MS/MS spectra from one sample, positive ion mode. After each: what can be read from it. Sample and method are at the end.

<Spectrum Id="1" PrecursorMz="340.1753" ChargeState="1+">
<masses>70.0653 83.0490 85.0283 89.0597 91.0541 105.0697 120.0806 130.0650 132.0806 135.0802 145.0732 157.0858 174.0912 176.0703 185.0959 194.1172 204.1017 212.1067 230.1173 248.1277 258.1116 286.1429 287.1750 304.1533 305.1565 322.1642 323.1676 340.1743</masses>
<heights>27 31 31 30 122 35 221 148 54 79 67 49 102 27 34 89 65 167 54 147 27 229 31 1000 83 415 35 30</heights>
<annotation>"" "" "" "" "C7H7+" "" "C8H10N+" "C9H8N+" "C9H10N+" "C9H11O+" "" "C8H13O3+" "C11H12NO+" "" "" "C11H16NO2+" "C12H14NO2+" "C14H14NO+" "C14H16NO2+" "C14H18NO3+ (C3H8O3 lost)" "" "C17H20NO3+ (3 H2O lost)" "" "C17H22NO4+ (2 H2O lost)" "" "C17H24NO5+ (H2O lost)" "" "C17H26NO6+ precursor"</annotation>
</Spectrum>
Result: The ion is C17H26NO6+. Eluted at 3.0 min.

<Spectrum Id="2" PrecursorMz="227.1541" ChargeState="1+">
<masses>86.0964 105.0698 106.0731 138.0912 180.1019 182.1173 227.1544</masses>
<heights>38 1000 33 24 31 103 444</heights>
<annotation>"" "C8H9+" "" "" "" "" "C15H19N2+ precursor"</annotation>
</Spectrum>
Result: The ion is C15H19N2+. Eluted at 3.0 min.
Structure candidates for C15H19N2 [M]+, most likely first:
30% 4-(dimethylamino)-1-[(3-methylphenyl)methyl]pyridin-1-ium, Cc1cccc(C[n+]2ccc(N(C)C)cc2)c1
30% Cc1ccccc1C[n+]1ccc(N(C)C)cc1
40% not listed

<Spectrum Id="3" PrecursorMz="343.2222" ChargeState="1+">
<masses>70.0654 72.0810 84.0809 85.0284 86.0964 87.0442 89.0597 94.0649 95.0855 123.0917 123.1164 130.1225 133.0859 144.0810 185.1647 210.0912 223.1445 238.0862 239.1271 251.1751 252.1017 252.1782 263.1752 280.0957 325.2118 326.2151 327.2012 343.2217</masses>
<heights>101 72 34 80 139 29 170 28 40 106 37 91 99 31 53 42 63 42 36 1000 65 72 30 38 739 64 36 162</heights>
<annotation>"C4H8N+" "C4H10N+" "" "C4H5O2+" "C5H12N+" "" "" "" "C7H11+" "C7H11N2+" "" "C7H16NO+" "" "" "C10H21N2O+" "" "C12H19N2O2+" "" "" "C14H23N2O2+ (C3H8O3 lost)" "" "" "" "" "C17H29N2O4+ (H2O lost)" "" "" "C17H31N2O5+ precursor"</annotation>
</Spectrum>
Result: Tentative composition C17H31N2O5+. Eluted at 3.1 min.

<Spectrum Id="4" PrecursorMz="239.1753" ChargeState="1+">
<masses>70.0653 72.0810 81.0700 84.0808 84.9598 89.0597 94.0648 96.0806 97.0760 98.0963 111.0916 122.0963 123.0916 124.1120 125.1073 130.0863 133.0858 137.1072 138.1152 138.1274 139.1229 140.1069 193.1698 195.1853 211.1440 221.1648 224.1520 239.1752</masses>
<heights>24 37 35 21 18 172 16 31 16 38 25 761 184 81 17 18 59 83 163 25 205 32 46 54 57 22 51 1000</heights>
<annotation>"" "C4H10N+" "C6H9+" "" "" "" "" "C6H10N+" "" "C6H12N+" "" "C8H12N+" "C7H11N2+" "C8H14N+" "" "" "" "C8H13N2+" "" "" "C8H15N2+" "C8H14NO+ (C5H9NO lost)" "C12H21N2+ (CH2O2 lost)" "C12H23N2+ (CO2 lost)" "C11H19N2O2+ (C2H4 lost)" "" "" "C13H23N2O2+ precursor"</annotation>
</Spectrum>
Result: Likely formula C13H22N2O2 ([M+H]+, ion C13H23N2O2+). Eluted at 3.1 min.

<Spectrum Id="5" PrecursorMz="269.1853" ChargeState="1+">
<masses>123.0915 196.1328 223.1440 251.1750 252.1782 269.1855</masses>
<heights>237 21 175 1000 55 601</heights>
<annotation>"C7H11N2+" "" "C12H19N2O2+ (C2H6O lost)" "C14H23N2O2+ (H2O lost)" "" "C14H25N2O3+ precursor"</annotation>
</Spectrum>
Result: Tentative composition C14H25N2O3+. Eluted at 3.2 min.

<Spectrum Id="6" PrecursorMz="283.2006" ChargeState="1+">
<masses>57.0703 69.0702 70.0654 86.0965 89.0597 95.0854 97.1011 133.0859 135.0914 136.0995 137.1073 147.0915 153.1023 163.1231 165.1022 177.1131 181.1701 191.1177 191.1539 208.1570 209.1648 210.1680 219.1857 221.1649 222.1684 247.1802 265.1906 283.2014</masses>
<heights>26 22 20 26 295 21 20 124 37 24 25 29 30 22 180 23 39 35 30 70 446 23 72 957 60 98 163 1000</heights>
<annotation>"" "" "" "" "" "" "" "" "" "" "" "" "" "" "C9H13N2O+" "" "C11H21N2+" "" "" "" "C12H21N2O+ (C3H6O2 lost)" "" "C14H23N2+ (CH2O2 + H2O lost)" "C13H21N2O+ (C2H6O2 lost)" "" "C15H23N2O+ (2 H2O lost)" "C15H25N2O2+ (H2O lost)" "C15H27N2O3+ precursor"</annotation>
</Spectrum>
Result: Tentative composition C15H27N2O3+. Eluted at 3.3 min.

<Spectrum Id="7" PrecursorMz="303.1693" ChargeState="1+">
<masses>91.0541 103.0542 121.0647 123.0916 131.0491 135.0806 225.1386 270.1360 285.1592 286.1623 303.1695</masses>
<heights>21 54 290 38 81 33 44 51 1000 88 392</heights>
<annotation>"" "C8H7+" "C8H9O+" "" "C9H7O+" "" "C15H17N2+ (C2H6O3 lost)" "" "C17H21N2O2+ (H2O lost)" "" "C17H23N2O3+ precursor"</annotation>
</Spectrum>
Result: Likely formula C17H22N2O3 ([M+H]+, ion C17H23N2O3+). Eluted at 3.4 min.

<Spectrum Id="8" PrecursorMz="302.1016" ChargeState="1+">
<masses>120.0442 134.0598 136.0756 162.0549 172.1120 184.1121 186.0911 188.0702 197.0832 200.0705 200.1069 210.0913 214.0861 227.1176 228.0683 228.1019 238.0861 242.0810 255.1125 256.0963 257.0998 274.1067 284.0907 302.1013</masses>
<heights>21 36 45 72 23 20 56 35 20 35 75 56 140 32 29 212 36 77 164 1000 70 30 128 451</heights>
<annotation>"" "" "C8H10NO+" "C9H8NO2+" "" "" "C12H12NO+" "" "" "" "C13H14NO+" "C14H12NO+ (C2H4O4 lost)" "C13H12NO2+ (C3H4O3 lost)" "" "" "C14H14NO2+ (C2H2O3 lost)" "" "C14H12NO3+ (C2H4O2 lost)" "" "C15H14NO3+ (CH2O2 lost)" "" "" "C16H14NO4+ (H2O lost)" "C16H16NO5+ precursor"</annotation>
</Spectrum>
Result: Tentative composition C16H16NO5+. Eluted at 3.4 min.

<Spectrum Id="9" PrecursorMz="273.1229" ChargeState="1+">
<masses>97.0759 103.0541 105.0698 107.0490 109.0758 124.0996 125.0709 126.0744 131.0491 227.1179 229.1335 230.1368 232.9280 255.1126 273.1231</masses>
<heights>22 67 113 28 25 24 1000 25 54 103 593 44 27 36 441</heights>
<annotation>"" "C8H7+" "C8H9+" "" "" "" "C6H9N2O+" "" "C9H7O+" "C14H15N2O+ (CH2O2 lost)" "C14H17N2O+ (CO2 lost)" "" "" "" "C15H17N2O3+ precursor"</annotation>
</Spectrum>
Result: Likely formula C15H16N2O3 ([M+H]+, ion C15H17N2O3+). Eluted at 3.4 min.

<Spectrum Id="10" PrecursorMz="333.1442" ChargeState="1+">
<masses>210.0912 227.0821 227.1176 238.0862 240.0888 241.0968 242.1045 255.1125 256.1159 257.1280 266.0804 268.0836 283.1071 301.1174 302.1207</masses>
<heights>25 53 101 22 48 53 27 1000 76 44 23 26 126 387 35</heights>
<annotation>"" "C13H11N2O2+" "C14H15N2O+" "" "" "C14H13N2O2+ (C3H8O3 lost)" "" "C15H15N2O2+ (C2H6O3 lost)" "" "C15H17N2O2+ (C2H4O3 lost)" "" "" "C16H15N2O3+ (CH6O2 lost)" "C16H17N2O4+ (CH4O lost)" ""</annotation>
</Spectrum>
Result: Likely formula C17H20N2O5 ([M+H]+, ion C17H21N2O5+). Eluted at 3.5 min.

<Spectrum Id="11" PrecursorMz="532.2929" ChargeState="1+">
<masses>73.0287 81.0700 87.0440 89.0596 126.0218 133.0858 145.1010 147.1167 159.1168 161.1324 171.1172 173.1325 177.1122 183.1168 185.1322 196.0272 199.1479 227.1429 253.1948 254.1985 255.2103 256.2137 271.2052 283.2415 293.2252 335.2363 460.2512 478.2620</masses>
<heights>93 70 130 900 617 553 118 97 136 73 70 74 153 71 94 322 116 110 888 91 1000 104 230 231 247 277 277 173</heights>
<annotation>"C3H5O2+" "C6H9+" "C4H7O2+" "C4H9O2+" "C2H8NO3S+" "" "C11H13+" "C11H15+" "C12H15+" "C12H17+" "C13H15+" "C13H17+" "C8H17O4+" "C14H15+" "C14H17+" "C5H10NO5S+" "C15H19+" "C16H19O+" "C19H25+" "" "C19H27+" "" "C19H27O+" "C21H31+" "" "C24H31O+" "C26H38NO4S+ (H8O4 lost)" "C26H40NO5S+ (3 H2O lost)"</annotation>
</Spectrum>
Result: Likely formula C26H45NO8S ([M+H]+, ion C26H46NO8S+). Class: Steroids and steroid derivatives. Eluted at 3.7 min.

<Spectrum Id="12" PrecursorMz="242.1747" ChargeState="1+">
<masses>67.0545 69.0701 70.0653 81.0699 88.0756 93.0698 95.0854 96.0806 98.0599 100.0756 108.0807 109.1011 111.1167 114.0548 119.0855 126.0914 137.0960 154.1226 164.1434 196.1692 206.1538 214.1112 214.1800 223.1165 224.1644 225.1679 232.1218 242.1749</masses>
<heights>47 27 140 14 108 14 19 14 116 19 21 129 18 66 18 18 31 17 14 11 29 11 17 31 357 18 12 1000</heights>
<annotation>"C5H7+" "C5H9+" "C4H8N+" "" "C4H10NO+" "C7H9+" "C7H11+" "" "C5H8NO+" "C5H10NO+" "C7H10N+" "C8H13+" "C8H15+" "C5H8NO2+" "C9H11+" "C7H12NO+" "C9H13O+" "C9H16NO+ (C4H8O2 lost)" "C11H18N+ (C2H6O3 lost)" "" "C13H20NO+ (2 H2O lost)" "" "C12H24NO2+ (CO lost)" "" "C13H22NO2+ (H2O lost)" "" "" "C13H24NO3+ precursor"</annotation>
</Spectrum>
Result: The ion is C13H24NO3+. Eluted at 3.9 min.

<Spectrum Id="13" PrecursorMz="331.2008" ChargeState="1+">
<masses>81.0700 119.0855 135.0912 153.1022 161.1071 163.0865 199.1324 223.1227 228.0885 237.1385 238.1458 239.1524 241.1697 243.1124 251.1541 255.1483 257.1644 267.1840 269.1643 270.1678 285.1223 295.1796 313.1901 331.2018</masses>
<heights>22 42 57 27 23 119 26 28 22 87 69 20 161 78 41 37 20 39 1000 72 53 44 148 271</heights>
<annotation>"" "C9H11+" "C8H11N2+" "" "" "C9H11N2O+" "" "" "" "C16H17N2+ (C3H10O3 lost)" "" "" "C16H21N2+ (C3H6O3 lost)" "C14H15N2O2+ (C5H12O lost)" "C17H19N2+ (C2H8O3 lost)" "" "" "" "C17H21N2O+ (C2H6O2 lost)" "" "" "C19H23N2O+ (2 H2O lost)" "C19H25N2O2+ (H2O lost)" "C19H27N2O3+ precursor"</annotation>
</Spectrum>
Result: Likely formula C19H26N2O3 ([M+H]+, ion C19H27N2O3+). Eluted at 4.0 min.

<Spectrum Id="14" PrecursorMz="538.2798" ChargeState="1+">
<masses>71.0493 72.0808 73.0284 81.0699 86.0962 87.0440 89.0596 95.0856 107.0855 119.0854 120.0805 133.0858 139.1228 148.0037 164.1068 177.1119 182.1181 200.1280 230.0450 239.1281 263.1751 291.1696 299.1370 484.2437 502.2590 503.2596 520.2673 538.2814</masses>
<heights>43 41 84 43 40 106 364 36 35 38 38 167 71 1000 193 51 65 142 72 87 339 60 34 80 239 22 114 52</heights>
<annotation>"C4H7O+" "C4H10N+" "C3H5O2+" "C6H9+" "" "C4H7O2+" "" "" "" "" "" "" "" "" "C10H14NO+" "" "C10H16NO2+" "C10H18NO3+" "" "C13H19O4+" "" "" "" "" "" "" "C26H43NNaO6S+ (H2O lost)" "C26H45NNaO7S+ precursor"</annotation>
</Spectrum>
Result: Likely formula C26H45NO7S ([M+Na]+, ion C26H45NNaO7S+). Eluted at 4.1 min.

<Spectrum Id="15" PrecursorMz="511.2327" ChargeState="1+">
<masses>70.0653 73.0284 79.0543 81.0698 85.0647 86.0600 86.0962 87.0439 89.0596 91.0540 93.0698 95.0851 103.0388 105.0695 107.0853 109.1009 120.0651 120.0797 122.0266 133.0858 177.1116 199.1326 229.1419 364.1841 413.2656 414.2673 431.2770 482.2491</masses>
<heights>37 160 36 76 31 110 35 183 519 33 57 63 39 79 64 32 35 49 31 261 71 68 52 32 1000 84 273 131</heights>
<annotation>"" "C3H5O2+" "" "C6H9+" "" "" "" "C4H7O2+" "C4H9O2+" "" "C7H9+" "C7H11+" "" "C8H9+" "C8H11+" "" "" "" "" "" "C8H17O4+" "C11H19O3+" "" "" "C24H38NaO4+ (H2O4S lost)" "" "C24H40NaO5+ (SO3 lost)" ""</annotation>
</Spectrum>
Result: Likely formula C24H40O8S ([M+Na]+, ion C24H40NaO8S+). Class: Steroids and steroid derivatives. Eluted at 4.3 min.

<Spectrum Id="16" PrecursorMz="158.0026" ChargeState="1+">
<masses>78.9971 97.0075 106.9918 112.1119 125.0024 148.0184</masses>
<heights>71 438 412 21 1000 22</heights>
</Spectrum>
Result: Unassigned. Eluted at 4.3 min.

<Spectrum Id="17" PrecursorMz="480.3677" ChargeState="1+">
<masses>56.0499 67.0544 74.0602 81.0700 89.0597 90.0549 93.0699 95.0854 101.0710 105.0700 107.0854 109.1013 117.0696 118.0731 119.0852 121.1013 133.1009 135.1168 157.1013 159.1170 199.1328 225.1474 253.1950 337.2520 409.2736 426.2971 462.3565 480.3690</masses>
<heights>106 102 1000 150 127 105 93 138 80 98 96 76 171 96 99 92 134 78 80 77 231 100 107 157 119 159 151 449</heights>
<annotation>"C3H6N+" "C5H7+" "C3H8NO+" "C6H9+" "" "C3H8NO2+" "C7H9+" "C7H11+" "" "C8H9+" "C8H11+" "C8H13+" "C9H9+" "" "C9H11+" "C9H13+" "" "C10H15+" "C12H13+" "C12H15+" "C11H19O3+" "C13H21O3+" "C19H25+" "" "" "" "C28H48NO4+ (H2O lost)" "C28H50NO5+ precursor"</annotation>
</Spectrum>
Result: Likely formula C28H49NO5 ([M+H]+, ion C28H50NO5+). Eluted at 4.6 min.

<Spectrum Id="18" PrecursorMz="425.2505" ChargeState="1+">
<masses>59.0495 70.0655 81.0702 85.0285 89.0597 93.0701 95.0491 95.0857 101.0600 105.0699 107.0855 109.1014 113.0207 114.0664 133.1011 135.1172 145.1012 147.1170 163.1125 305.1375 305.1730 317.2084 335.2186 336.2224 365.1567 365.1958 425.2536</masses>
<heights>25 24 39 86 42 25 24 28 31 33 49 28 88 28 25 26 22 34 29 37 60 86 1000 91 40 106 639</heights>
<annotation>"" "" "" "C4H5O2+" "C4H9O2+" "" "" "" "" "" "C8H11+" "" "C3H6NaO3+" "" "" "" "" "" "" "" "" "C18H30NaO3+" "C18H32NaO4+ (C3H6O3 lost)" "" "" "" "C21H38NaO7+ precursor"</annotation>
</Spectrum>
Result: Likely formula C21H38O7 ([M+Na]+, ion C21H38NaO7+). Eluted at 4.6 min.

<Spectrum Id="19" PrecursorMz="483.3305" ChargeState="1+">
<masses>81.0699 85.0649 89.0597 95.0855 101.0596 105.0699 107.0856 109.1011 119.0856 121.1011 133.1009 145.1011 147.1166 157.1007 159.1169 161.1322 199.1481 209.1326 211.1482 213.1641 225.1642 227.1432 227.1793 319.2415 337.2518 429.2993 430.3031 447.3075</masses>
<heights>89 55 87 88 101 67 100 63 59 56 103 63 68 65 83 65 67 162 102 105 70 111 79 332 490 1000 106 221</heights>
<annotation>"" "" "" "C7H11+" "C5H9O2+" "C8H9+" "C8H11+" "C8H13+" "C9H11+" "C9H13+" "" "C11H13+" "C11H15+" "C12H13+" "C12H15+" "C12H17+" "C15H19+" "C16H17+" "C16H19+" "C16H21+" "C17H21+" "C16H19O+" "C17H23+" "C24H31+" "C24H33O+" "C27H41O4+ (3 H2O lost)" "" "C27H43O5+ (2 H2O lost)"</annotation>
</Spectrum>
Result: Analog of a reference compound (CCC(O)COC(=O)CCC(C)C1CCC2C3C(O)CC4CC(O)CCC4(C)C3CC(O)C12C); mass difference +1.9793, +O -CH2. 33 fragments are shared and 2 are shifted. Ion C27H47O7+, neutral C27H46O7. Treat the relationship as a lead only. Eluted at 4.7 min.

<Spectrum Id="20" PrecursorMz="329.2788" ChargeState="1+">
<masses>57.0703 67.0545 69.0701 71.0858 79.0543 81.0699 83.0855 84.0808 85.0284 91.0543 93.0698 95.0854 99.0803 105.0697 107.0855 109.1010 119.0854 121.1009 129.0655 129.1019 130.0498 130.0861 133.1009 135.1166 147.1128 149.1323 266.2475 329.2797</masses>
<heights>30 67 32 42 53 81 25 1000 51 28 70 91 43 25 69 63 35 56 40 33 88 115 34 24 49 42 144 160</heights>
<annotation>"C4H9+" "C5H7+" "C5H9+" "C5H11+" "C6H7+" "C6H9+" "C6H11+" "C5H10N+" "" "C7H7+" "C7H9+" "C7H11+" "" "C8H9+" "C8H11+" "C8H13+" "C9H11+" "C9H13+" "C5H9N2O2+" "C6H13N2O+" "" "C6H12NO2+" "" "C10H15+" "C6H15N2O2+" "C11H17+" "C17H32NO+ (CH5NO2 lost)" "C18H37N2O3+ precursor"</annotation>
</Spectrum>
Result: Level 3: related to FA 18:4 amide of lysine, with -C6H4 (-76.0313 Da). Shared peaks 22, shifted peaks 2. That gives C18H36N2O3 ([M+H]+). The scaffold is a hypothesis. Eluted at 5.2 min.

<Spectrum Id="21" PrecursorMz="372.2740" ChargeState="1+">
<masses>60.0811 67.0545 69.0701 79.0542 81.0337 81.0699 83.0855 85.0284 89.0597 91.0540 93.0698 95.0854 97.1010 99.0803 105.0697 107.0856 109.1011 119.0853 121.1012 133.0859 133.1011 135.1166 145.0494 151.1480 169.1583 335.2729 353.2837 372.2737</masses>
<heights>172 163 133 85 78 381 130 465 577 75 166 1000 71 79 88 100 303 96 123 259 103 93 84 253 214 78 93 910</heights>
<annotation>"C3H10N+" "C5H7+" "C5H9+" "C6H7+" "C5H5O+" "C6H9+" "C6H11+" "C4H5O2+" "" "C7H7+" "C7H9+" "C7H11+" "C7H13+" "C6H11O+" "C8H9+" "C8H11+" "C8H13+" "C9H11+" "C9H13+" "" "" "C10H15+" "C6H9O4+" "C11H19+" "C11H21O+" "" "" "C20H38NO5+ precursor"</annotation>
</Spectrum>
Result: Level 3: CAR 13:1;O | C20H37NO5 | [M+H]+. Eluted at 5.3 min.

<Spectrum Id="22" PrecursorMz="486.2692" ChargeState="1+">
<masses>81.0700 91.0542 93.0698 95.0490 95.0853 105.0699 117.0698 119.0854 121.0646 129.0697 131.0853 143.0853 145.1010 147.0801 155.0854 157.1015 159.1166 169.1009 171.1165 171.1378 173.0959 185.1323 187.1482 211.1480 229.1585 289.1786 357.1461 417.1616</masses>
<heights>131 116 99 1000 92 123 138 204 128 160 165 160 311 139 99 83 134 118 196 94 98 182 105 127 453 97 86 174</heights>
<annotation>"C6H9+" "C7H7+" "C7H9+" "C6H7O+" "C7H11+" "C8H9+" "C9H9+" "C9H11+" "C8H9O+" "C10H9+" "C10H11+" "C11H11+" "C11H13+" "C10H11O+" "C12H11+" "C12H13+" "C12H15+" "C13H13+" "C13H15+" "C10H19O2+" "C12H13O+" "C14H17+" "C14H19+" "C16H19+" "C16H21O+" "C18H25O3+" "" ""</annotation>
</Spectrum>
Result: Likely formula C24H36O9 ([M+NH4]+, ion C24H40NO9+). Eluted at 5.4 min.

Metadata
Species: Homo sapiens
MS platform: Q Exactive
Study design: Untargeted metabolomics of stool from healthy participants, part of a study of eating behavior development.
Sample metadata: extract: ethanol-water (9:1); method: C18 RP-UHPLC, Q Exactive, positive mode; clinical group: healthy; material: stool
Study: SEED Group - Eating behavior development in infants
